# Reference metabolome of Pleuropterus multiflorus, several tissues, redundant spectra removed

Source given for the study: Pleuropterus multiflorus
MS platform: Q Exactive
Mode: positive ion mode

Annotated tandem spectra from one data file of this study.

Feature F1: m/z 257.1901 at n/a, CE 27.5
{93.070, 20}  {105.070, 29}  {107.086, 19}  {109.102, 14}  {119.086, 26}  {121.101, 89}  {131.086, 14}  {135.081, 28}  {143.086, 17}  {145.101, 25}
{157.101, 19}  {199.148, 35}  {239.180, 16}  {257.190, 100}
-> The ion is C18H25O+.
Fragment ions: 93.070 = C7H9+; 105.070 = C8H9+; 107.086 = C8H11+; 109.102 = C8H13+; 119.086 = C9H11+; 121.101 = C9H13+; 131.086 = C10H11+; 135.081 = C9H11O+; 143.086 = C11H11+; 145.101 = C11H13+; 157.101 = C12H13+; 199.148 = C15H19+ (C3H6O lost); 239.180 = C18H23+ (H2O lost); 257.190 = C18H25O+ precursor

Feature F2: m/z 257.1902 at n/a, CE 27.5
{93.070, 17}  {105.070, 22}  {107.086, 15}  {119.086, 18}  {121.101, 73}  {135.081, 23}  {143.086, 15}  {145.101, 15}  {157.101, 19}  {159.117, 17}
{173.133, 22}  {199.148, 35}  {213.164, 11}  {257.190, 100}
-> The ion is C18H25O+. Class: Prenol lipids.
Fragment ions: 93.070 = C7H9+; 105.070 = C8H9+; 107.086 = C8H11+; 119.086 = C9H11+; 121.101 = C9H13+; 135.081 = C9H11O+; 143.086 = C11H11+; 145.101 = C11H13+; 157.101 = C12H13+; 159.117 = C12H15+ (C6H10O lost); 173.133 = C13H17+ (C5H8O lost); 199.148 = C15H19+ (C3H6O lost); 213.164 = C16H21+ (C2H4O lost); 257.190 = C18H25O+ precursor

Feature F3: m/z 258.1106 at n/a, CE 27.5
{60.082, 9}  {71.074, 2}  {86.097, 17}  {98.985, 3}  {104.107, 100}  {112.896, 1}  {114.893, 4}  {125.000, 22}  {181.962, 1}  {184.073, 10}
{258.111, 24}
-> No confident match or formula.

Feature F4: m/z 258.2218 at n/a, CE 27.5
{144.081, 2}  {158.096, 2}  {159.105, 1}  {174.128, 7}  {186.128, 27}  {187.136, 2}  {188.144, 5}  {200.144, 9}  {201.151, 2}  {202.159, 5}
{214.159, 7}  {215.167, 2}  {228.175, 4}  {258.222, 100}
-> The ion is C18H28N+.
Fragment ions: 144.081 = C10H10N+; 158.096 = C11H12N+; 174.128 = C12H16N+ (C6H12 lost); 186.128 = C13H16N+ (C5H12 lost); 188.144 = C13H18N+ (C5H10 lost); 200.144 = C14H18N+ (C4H10 lost); 202.159 = C14H20N+ (C4H8 lost); 214.159 = C15H20N+ (C3H8 lost); 228.175 = C16H22N+ (C2H6 lost); 258.222 = C18H28N+ precursor

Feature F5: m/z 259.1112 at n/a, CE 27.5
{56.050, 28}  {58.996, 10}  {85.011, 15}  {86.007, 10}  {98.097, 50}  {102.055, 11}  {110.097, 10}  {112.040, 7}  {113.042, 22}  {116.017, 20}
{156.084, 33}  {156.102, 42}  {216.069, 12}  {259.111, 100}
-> Likely formula C11H18N2O3S ([M+H]+, ion C11H19N2O3S+). Class: Carboxylic acids and derivatives.
Fragment ions: 56.050 = C3H6N+; 58.996 = C2H3S+; 85.011 = C4H5S+; 86.007 = C3H4NS+; 98.097 = C6H12N+; 102.055 = C4H8NO2+; 110.097 = C7H12N+; 112.040 = C5H6NO2+; 113.042 = C6H9S+; 116.017 = C4H6NOS+; 156.084 = C8H14NS+; 156.102 = C8H14NO2+; 216.069 = C9H14NO3S+ (C2H5N lost); 259.111 = C11H19N2O3S+ precursor
